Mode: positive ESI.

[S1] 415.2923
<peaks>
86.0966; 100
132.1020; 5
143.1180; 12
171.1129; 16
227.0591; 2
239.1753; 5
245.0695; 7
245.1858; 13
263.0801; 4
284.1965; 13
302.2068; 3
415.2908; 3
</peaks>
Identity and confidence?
C20H39N4O5+; most likely C20H38N4O5 as [M+H]+. No structure assigned. Likely class: Polypeptides. Confidence 0.99. RT 2.8 min.
Peaks:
- 415.2908: C20H39N4O5+ (precursor)
- 284.1965: C14H26N3O3+
- 245.1858: C12H25N2O3+
- 239.1753: C13H23N2O2+
- 171.1129: C8H15N2O2+
- 143.1180: C7H15N2O+
- 132.1020: C6H14NO2+
- 86.0966: C5H12N+

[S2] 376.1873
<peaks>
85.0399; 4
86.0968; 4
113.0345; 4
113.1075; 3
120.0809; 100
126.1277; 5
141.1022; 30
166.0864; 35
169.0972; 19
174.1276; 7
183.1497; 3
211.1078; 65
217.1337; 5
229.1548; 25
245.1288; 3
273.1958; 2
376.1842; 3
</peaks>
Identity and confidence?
C19H26N3O5+; most likely C19H25N3O5 as [M+H]+. No structure assigned. Likely class: Carboxylic acids and derivatives. Confidence 0.97. RT 3.0 min.
Peaks:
- 376.1842: C19H26N3O5+ (precursor)
- 229.1548: C11H21N2O3+
- 217.1337: C13H17N2O+
- 211.1078: C10H15N2O3+
- 174.1276: C12H16N+
- 169.0972: C8H13N2O2+
- 166.0864: C9H12NO2+
- 141.1022: C7H13N2O+
- 126.1277: C8H16N+
- 120.0809: C8H10N+
- 85.0399: C3H5N2O+
Candidates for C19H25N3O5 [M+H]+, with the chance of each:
- CC(C)CC1NC(=O)C(CC(=O)NC(Cc2ccccc2)C(=O)O)NC1=O (in silico): 22%
- not listed: 78%

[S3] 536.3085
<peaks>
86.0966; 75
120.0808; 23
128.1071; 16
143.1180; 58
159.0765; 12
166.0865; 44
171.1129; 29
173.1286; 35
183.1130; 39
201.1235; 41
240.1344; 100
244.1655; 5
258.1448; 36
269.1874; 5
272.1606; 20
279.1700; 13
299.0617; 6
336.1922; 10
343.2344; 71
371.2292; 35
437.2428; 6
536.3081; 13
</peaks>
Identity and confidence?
C26H42N5O7+; most likely C26H41N5O7 as [M+H]+. No structure assigned. Likely class: Polypeptides. Confidence 1.00. RT 2.7 min.
Peaks:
- 536.3081: C26H42N5O7+ (precursor)
- 371.2292: C17H31N4O5+
- 343.2344: C16H31N4O4+
- 336.1922: C17H26N3O4+
- 299.0617: C10H11N4O7+
- 279.1700: C15H23N2O3+
- 272.1606: C12H22N3O4+
- 269.1874: C14H25N2O3+
- 258.1448: C11H20N3O4+
- 244.1655: C11H22N3O3+
- 240.1344: C11H18N3O3+
- 201.1235: C9H17N2O3+
- 183.1130: C9H15N2O2+
- 173.1286: C8H17N2O2+
- 171.1129: C8H15N2O2+
- 166.0865: C9H12NO2+
- 159.0765: C6H11N2O3+
- 143.1180: C7H15N2O+
- 128.1071: C7H14NO+
- 120.0808: C8H10N+
- 86.0966: C5H12N+

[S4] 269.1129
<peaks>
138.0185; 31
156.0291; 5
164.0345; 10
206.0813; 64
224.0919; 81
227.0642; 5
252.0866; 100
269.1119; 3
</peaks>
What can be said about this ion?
C12H17N2O5+; most likely C12H16N2O5 as [M+H]+. No structure assigned. Confidence 0.95. RT 3.1 min.
Peaks:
- 269.1119: C12H17N2O5+ (precursor)
- 252.0866: C12H14NO5+ loss of NH3
- 224.0919: C11H14NO4+ loss of CH3NO
- 206.0813: C11H12NO3+ loss of CH5NO2
- 164.0345: C8H6NO3+
- 156.0291: C6H6NO4+
- 138.0185: C6H4NO3+

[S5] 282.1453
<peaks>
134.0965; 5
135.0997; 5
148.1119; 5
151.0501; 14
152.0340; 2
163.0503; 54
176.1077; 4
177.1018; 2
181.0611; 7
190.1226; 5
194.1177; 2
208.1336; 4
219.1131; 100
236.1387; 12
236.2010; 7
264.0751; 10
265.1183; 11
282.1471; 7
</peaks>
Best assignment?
C13H20N3O4+; most likely C13H19N3O4 as [M+H]+. No structure assigned. Likely class: Carboxylic acids and derivatives. Confidence 0.75. RT 2.8 min.
Peaks:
- 282.1471: C13H20N3O4+ (precursor)
- 265.1183: C13H17N2O4+ loss of NH3
- 236.1387: C12H18N3O2+ loss of CH2O2
- 219.1131: C12H15N2O2+ loss of CH5NO2
- 208.1336: C12H18NO2+ loss of CH2N2O2
- 190.1226: C12H16NO+ loss of CH4N2O3
- 181.0611: C8H9N2O3+
- 163.0503: C8H7N2O2+
- 151.0501: C7H7N2O2+
- 148.1119: C10H14N+
- 134.0965: C9H12N+

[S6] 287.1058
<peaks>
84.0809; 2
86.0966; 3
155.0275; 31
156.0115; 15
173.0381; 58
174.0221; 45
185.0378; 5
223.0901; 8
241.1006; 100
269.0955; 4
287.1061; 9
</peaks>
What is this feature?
Formula C12H18N2O4S ([M+H]+), rings plus double bonds: 5. No structure assigned. RT 3.0 min.
Peaks:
- 287.1061: C12H19N2O4S+ (precursor)
- 241.1006: C11H17N2O2S+ loss of CH2O2
- 223.0901: C11H15N2OS+ loss of CH2O2 + H2O
- 185.0378: C7H9N2O2S+
- 174.0221: C6H8NO3S+
- 173.0381: C6H9N2O2S+
- 156.0115: C6H6NO2S+
- 155.0275: C6H7N2OS+

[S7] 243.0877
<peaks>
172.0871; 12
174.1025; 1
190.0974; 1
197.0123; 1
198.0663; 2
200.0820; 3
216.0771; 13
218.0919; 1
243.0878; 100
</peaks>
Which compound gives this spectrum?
Putatively lumichrome (C12H10N4O2, [M+H]+): Cc1cc2nc3[nH]c(=O)[nH]c(=O)c3nc2cc1C. Class: Pteridines and derivatives. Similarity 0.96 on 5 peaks. RT 2.8 min.
Peaks:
- 243.0878: C12H11N4O2+ (precursor)
- 216.0771: C11H10N3O2+ loss of HCN
- 200.0820: C11H10N3O+ loss of HNCO
- 198.0663: C11H8N3O+ loss of CH3NO
- 172.0871: C10H10N3+ loss of C2HNO2

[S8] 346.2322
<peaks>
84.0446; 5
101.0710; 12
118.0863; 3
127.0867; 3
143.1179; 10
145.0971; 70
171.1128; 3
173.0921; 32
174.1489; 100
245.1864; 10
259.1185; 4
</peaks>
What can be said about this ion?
C16H32N3O5+; most likely C16H31N3O5 as [M+H]+. No structure assigned. Likely class: Polypeptides. Confidence 0.90. RT 2.9 min.
Peaks:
- 245.1864: C12H25N2O3+
- 174.1489: C9H20NO2+
- 173.0921: C7H13N2O3+
- 145.0971: C6H13N2O2+
- 143.1179: C7H15N2O+
- 101.0710: C4H9N2O+
- 84.0446: C4H6NO+

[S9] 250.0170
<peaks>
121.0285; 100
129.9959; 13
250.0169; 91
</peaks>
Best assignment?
C11H8NO4S+; most likely C11H7NO4S as [M+H]+. No structure assigned. Confidence 0.98. RT 3.1 min.
Peaks:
- 250.0169: C11H8NO4S+ (precursor)
- 129.9959: C4H4NO2S+
- 121.0285: C7H5O2+

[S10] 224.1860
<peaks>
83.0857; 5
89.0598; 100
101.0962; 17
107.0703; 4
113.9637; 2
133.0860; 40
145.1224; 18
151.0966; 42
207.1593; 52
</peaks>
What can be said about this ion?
[M+NH4]+ of C10H22O4: Triethylene glycol monobutyl ether, CCCCOCCOCCOCCO. Confidence 0.96. RT 2.8 min.
Peaks:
- 207.1593: C10H23O4+ loss of NH3
- 151.0966: C6H15O4+ (*OCCOCCOCCO)
- 145.1224: C8H17O2+ (*CCOCCOCCCC)
- 101.0962: C6H13O+ (*CCOCCCC)
- 89.0598: C4H9O2+ (*CCOCCO)
- 83.0857: C6H11+
Candidates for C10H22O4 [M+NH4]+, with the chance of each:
- Triethylene glycol monobutyl ether, CCCCOCCOCCOCCO: 96%
- not listed: 4%

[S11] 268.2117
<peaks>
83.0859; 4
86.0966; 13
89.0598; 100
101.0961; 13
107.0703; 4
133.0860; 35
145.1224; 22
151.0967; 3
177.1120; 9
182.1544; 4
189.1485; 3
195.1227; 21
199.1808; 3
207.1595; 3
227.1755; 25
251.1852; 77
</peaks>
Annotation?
[M+NH4]+ of C12H26O5: Tetraethyleneglycol monobutyl ether, CCCCOCCOCCOCCOCCO. Confidence 0.91. RT 2.9 min.
Peaks:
- 251.1852: C12H27O5+ loss of NH3
- 195.1227: C8H19O5+ (*OCCOCCOCCOCCO)
- 182.1544: C11H20NO+ loss of CH10O4
- 145.1224: C8H17O2+ (*CCOCCOCCCC)
- 133.0860: C6H13O3+ (*CCOCCOCCO)
- 107.0703: C4H11O3+ (*OCCOCCO)
- 101.0961: C6H13O+ (*CCOCCCC)
- 89.0598: C4H9O2+ (*CCOCCO)
- 83.0859: C6H11+
Candidates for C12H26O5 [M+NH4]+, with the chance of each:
- Tetraethyleneglycol monobutyl ether, CCCCOCCOCCOCCOCCO: 91%
- not listed: 9%

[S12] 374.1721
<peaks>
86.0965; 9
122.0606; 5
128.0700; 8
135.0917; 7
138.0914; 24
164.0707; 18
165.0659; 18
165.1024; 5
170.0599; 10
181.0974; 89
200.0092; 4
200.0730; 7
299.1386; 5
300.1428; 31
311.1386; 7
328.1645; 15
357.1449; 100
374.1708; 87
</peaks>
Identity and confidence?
Composition C19H24N3O5+; not identified further. Confidence 0.98. RT 3.1 min.
Peaks:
- 374.1708: C19H24N3O5+ (precursor)
- 357.1449: C19H21N2O5+ loss of NH3
- 328.1645: C18H22N3O3+ loss of CH2O2
- 311.1386: C18H19N2O3+ loss of CH5NO2
- 299.1386: C17H19N2O3+ loss of C2H5NO2
- 181.0974: C9H13N2O2+
- 170.0599: C11H8NO+
- 165.1024: C9H13N2O+
- 165.0659: C8H9N2O2+
- 164.0707: C9H10NO2+
- 138.0914: C8H12NO+
- 135.0917: C8H11N2+
- 128.0700: C6H10NO2+
- 122.0606: C7H8NO+
- 86.0965: C5H12N+

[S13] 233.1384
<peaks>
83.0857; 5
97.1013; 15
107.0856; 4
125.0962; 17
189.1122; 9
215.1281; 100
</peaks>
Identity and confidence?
C11H21O5+; most likely C11H20O5 as [M+H]+. No structure assigned. Confidence 0.99. RT 2.9 min.
Peaks:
- 215.1281: C11H19O4+ loss of H2O
- 189.1122: C9H17O4+ loss of C2H4O
- 125.0962: C8H13O+
- 97.1013: C7H13+
- 83.0857: C6H11+
Candidates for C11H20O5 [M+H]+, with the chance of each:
- 9-(2-hydroxyethoxy)-9-oxononanoic acid, O=C(O)CCCCCCCC(=O)OCCO (in silico): 19%
- not listed: 81%

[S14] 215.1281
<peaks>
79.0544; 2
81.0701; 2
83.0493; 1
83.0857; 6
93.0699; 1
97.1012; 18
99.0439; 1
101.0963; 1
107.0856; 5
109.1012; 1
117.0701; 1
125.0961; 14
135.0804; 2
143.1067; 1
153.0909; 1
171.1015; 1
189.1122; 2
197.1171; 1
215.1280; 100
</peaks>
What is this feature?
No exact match. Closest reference: Azelaic acid, O=C(O)CCCCCCCC(=O)O ([M+H]+ 189.1121), shifted by +26.0157 (+C2H2). 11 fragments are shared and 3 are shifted. Formula C11H18O4, [M+H]+. Reads as C2H2 more (two carbons and a double bond). Treat the relationship as a lead only. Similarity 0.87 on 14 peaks. Possibly an in-source product of S13. RT 2.9 min.
Peaks:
- 215.1280: C11H19O4+ (precursor)
- 197.1171: C11H17O3+ loss of H2O
- 189.1122: C9H17O4+ loss of C2H2
- 171.1015: C9H15O3+ loss of C2H4O
- 153.0909: C9H13O2+ loss of C2H6O2
- 143.1067: C8H15O2+ loss of C3H4O2
- 135.0804: C9H11O+ loss of C2H8O3
- 125.0961: C8H13O+ loss of C3H6O3
- 117.0701: C9H9+ loss of C2H10O4
- 109.1012: C8H13+
- 107.0856: C8H11+
- 101.0963: C6H13O+
- 99.0439: C5H7O2+
- 97.1012: C7H13+
- 93.0699: C7H9+
- 83.0857: C6H11+
- 83.0493: C5H7O+
- 81.0701: C6H9+
- 79.0544: C6H7+

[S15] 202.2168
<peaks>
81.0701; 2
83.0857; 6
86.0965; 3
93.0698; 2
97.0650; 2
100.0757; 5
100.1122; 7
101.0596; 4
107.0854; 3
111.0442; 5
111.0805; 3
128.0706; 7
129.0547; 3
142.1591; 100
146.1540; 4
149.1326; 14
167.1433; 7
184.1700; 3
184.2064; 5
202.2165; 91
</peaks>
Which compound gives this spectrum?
C12H28NO+; most likely C12H27NO as [M+H]+. No structure assigned. Confidence 0.96. RT 3.1 min.
Peaks:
- 202.2165: C12H28NO+ (precursor)
- 184.2064: C12H26N+ loss of H2O
- 142.1591: C9H20N+ loss of C3H8O
- 100.1122: C6H14N+
- 83.0857: C6H11+

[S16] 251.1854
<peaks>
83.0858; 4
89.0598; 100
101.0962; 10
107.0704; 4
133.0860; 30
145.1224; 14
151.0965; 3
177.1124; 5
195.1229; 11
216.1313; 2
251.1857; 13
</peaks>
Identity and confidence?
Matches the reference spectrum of Tetraethyleneglycol monobutyl ether. Formula C12H26O5, ion [M+H]+, structure O(CCOCCO)CCOCCOCCCC. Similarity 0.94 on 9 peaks. Co-elutes with S11, which gives this ion as a fragment: possibly formed in the source. RT 2.9 min.
Peaks:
- 251.1857: C12H27O5+ (precursor)
- 195.1229: C8H19O5+ (*OCCOCCOCCOCCO)
- 177.1124: C8H17O4+ (*CCOCCOCCOCCO)
- 151.0965: C6H15O4+ (*OCCOCCOCCO)
- 145.1224: C8H17O2+ (*CCOCCOCCCC)
- 133.0860: C6H13O3+ (*CCOCCOCCO)
- 107.0704: C4H11O3+ (*OCCOCCO)
- 101.0962: C6H13O+ (*CCOCCCC)
- 89.0598: C4H9O2+ (*CCOCCO)
- 83.0858: C6H11+

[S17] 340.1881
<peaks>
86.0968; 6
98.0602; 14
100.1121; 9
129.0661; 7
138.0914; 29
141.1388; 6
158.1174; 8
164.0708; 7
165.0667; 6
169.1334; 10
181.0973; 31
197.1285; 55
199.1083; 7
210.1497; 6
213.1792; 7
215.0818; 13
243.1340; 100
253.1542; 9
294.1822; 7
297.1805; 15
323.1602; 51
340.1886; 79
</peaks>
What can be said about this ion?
Composition C16H26N3O5+; not identified further. Confidence 0.95. RT 2.8 min.
Peaks:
- 340.1886: C16H26N3O5+ (precursor)
- 323.1602: C16H23N2O5+ loss of NH3
- 297.1805: C15H25N2O4+ loss of HNCO
- 294.1822: C15H24N3O3+ loss of CH2O2
- 253.1542: C13H21N2O3+ loss of C3H5NO2
- 243.1340: C11H19N2O4+ loss of C5H7NO
- 210.1497: C12H20NO2+
- 199.1083: C9H15N2O3+
- 197.1285: C10H17N2O2+
- 181.0973: C9H13N2O2+
- 169.1334: C9H17N2O+
- 165.0667: C8H9N2O2+
- 164.0708: C9H10NO2+
- 158.1174: C8H16NO2+
- 141.1388: C8H17N2+
- 138.0914: C8H12NO+
- 129.0661: C5H9N2O2+
- 100.1121: C6H14N+
- 98.0602: C5H8NO+
- 86.0968: C5H12N+

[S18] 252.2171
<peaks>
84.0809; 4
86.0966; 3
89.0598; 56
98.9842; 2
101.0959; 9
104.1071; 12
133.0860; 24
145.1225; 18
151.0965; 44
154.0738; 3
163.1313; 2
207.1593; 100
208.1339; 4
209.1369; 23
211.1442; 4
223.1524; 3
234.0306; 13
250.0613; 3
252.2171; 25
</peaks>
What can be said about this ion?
C12H30NO4+; most likely C12H26O4 as [M+NH4]+. No structure assigned. Likely class: Organooxygen compounds. Confidence 0.93. RT 2.8 min.
Peaks:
- 252.2171: C12H30NO4+ (precursor)
- 207.1593: C10H23O4+ loss of C2H7N
- 151.0965: C6H15O4+
- 133.0860: C6H13O3+
- 101.0959: C6H13O+
- 89.0598: C4H9O2+

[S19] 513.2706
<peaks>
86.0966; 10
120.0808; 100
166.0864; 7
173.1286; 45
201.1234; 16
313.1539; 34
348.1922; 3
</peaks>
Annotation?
C27H37N4O6+; most likely C27H36N4O6 as [M+H]+. No structure assigned. Likely class: Polypeptides. Confidence 1.00. RT 3.1 min.
Peaks:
- 313.1539: C18H21N2O3+
- 201.1234: C9H17N2O3+
- 173.1286: C8H17N2O2+
- 166.0864: C9H12NO2+
- 120.0808: C8H10N+
- 86.0966: C5H12N+
Candidates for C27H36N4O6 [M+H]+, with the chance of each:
- CC(C)CC(NC(=O)C(N)CO)C(=O)NC(Cc1ccccc1)C(=O)NC(Cc1ccccc1)C(=O)O (in silico): 8%
- CCC(C)C(NC(=O)C(N)CO)C(=O)NC(Cc1ccccc1)C(=O)NC(Cc1ccccc1)C(=O)O (in silico): 4%
- not listed: 88%

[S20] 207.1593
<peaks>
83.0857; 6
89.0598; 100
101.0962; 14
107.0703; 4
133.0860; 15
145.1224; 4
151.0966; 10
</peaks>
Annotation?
Composition C10H23O4+; not identified further. Likely class: Organooxygen compounds. Confidence 1.00. RT 2.7 min.
Peaks:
- 151.0966: C6H15O4+ loss of C4H8
- 133.0860: C6H13O3+ loss of C4H10O
- 101.0962: C6H13O+
- 89.0598: C4H9O2+
- 83.0857: C6H11+

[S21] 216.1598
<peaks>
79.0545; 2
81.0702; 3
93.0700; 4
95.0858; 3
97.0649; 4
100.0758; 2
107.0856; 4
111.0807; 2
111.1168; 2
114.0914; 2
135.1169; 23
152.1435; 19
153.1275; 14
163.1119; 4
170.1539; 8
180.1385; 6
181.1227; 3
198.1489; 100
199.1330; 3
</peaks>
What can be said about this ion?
C11H22NO3+; most likely C11H21NO3 as [M+H]+. No structure assigned. Confidence 1.00. RT 3.0 min.
Peaks:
- 198.1489: C11H20NO2+ loss of H2O
- 180.1385: C11H18NO+ loss of 2 H2O
- 170.1539: C10H20NO+ loss of CH2O2
- 163.1119: C11H15O+ loss of 2 H2O + NH3
- 153.1275: C10H17O+ loss of CH5NO2
- 152.1435: C10H18N+ loss of CH2O2 + H2O
- 135.1169: C10H15+ loss of CH7NO3
- 107.0856: C8H11+
- 97.0649: C6H9O+
Candidates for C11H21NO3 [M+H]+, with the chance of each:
- 11-amino-11-oxoundecanoic acid, NC(=O)CCCCCCCCCC(=O)O (in silico): 19%
- 11-amino-2-oxoundecanoic acid, NCCCCCCCCCC(=O)C(=O)O: 3%
- not listed: 78%

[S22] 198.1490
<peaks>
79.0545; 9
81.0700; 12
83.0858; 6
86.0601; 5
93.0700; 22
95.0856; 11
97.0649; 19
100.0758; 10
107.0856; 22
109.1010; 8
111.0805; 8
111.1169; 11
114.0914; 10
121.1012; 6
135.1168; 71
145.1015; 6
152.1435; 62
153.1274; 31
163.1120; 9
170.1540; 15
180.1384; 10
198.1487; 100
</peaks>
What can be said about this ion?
Composition C11H20NO2+; not identified further. Confidence 1.00. RT 3.0 min.
Peaks:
- 198.1487: C11H20NO2+ (precursor)
- 180.1384: C11H18NO+ loss of H2O
- 170.1540: C10H20NO+ loss of CO
- 163.1120: C11H15O+ loss of H2O + NH3
- 153.1274: C10H17O+ loss of CH3NO
- 152.1435: C10H18N+ loss of CH2O2
- 145.1015: C11H13+ loss of 2 H2O + NH3
- 135.1168: C10H15+ loss of CH5NO2
- 121.1012: C9H13+ loss of C2H7NO2
- 114.0914: C6H12NO+ loss of C5H8O
- 111.1169: C8H15+ loss of C3H5NO2
- 111.0805: C7H11O+ loss of C4H9NO
- 109.1010: C8H13+ loss of C3H7NO2
- 107.0856: C8H11+ loss of C3H9NO2
- 100.0758: C5H10NO+ loss of C6H10O
- 97.0649: C6H9O+
- 95.0856: C7H11+
- 93.0700: C7H9+
- 86.0601: C4H8NO+
- 83.0858: C6H11+
- 81.0700: C6H9+
- 79.0545: C6H7+

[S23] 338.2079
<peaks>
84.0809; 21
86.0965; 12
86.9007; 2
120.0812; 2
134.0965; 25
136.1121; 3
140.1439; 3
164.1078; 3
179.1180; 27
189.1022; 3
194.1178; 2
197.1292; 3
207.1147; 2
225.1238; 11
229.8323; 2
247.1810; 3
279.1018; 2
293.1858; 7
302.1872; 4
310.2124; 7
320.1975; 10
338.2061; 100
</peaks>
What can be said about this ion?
Best ion formula, uncertain: C17H28N3O4+. Likely class: Carboxylic acids and derivatives. Confidence 0.70. RT 2.7 min.
Peaks:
- 338.2061: C17H28N3O4+ (precursor)
- 320.1975: C17H26N3O3+ loss of H2O
- 310.2124: C16H28N3O3+ loss of CO
- 302.1872: C17H24N3O2+ loss of 2 H2O
- 293.1858: C16H25N2O3+ loss of CH3NO
- 247.1810: C15H23N2O+ loss of C2H5NO3
- 225.1238: C11H17N2O3+
- 197.1292: C10H17N2O2+
- 194.1178: C11H16NO2+
- 189.1022: C11H13N2O+
- 179.1180: C10H15N2O+
- 164.1078: C10H14NO+
- 140.1439: C9H18N+
- 136.1121: C9H14N+
- 134.0965: C9H12N+
- 120.0812: C8H10N+
- 86.0965: C5H12N+
- 84.0809: C5H10N+

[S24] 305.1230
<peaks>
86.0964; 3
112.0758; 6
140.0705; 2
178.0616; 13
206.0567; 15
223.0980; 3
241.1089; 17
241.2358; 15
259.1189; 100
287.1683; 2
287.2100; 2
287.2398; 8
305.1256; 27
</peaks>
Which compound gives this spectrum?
C14H17N4O4+; most likely C14H16N4O4 as [M+H]+. No structure assigned. Likely class: Carboxylic acids and derivatives. Confidence 0.96. RT 2.9 min.
Peaks:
- 305.1256: C14H17N4O4+ (precursor)
- 259.1189: C13H15N4O2+ loss of CH2O2
- 241.1089: C13H13N4O+ loss of CH2O2 + H2O
- 206.0567: C9H8N3O3+ loss of C5H9NO
- 178.0616: C8H8N3O2+
- 112.0758: C6H10NO+
Candidates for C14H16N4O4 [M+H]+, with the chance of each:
- Cc1nc2ccc(C(=O)NC(C(=O)O)C(C)C)nc2c(=O)[nH]1 (in silico): 10%
- not listed: 90%

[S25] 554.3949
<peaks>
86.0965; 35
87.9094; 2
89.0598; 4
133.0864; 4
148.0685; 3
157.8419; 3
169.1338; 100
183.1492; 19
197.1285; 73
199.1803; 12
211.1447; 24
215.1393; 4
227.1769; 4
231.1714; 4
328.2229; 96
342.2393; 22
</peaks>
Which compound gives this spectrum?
C28H52N5O6+; most likely C28H51N5O6 as [M+H]+. No structure assigned. Likely class: Polypeptides. Confidence 0.96. RT 3.1 min.
Peaks:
- 342.2393: C17H32N3O4+
- 328.2229: C16H30N3O4+
- 231.1714: C11H23N2O3+
- 211.1447: C11H19N2O2+
- 199.1803: C11H23N2O+
- 197.1285: C10H17N2O2+
- 183.1492: C10H19N2O+
- 169.1338: C9H17N2O+
- 86.0965: C5H12N+

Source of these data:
Organism: Amycolatopsis
Acquired on: Q-Exactive
Preparation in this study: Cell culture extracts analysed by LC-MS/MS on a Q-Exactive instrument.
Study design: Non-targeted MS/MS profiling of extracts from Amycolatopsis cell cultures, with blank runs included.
Material: cell culture extract
Method: Q-Exactive LC-MS/MS
Project: Amycolatopsis Extracts
MassIVE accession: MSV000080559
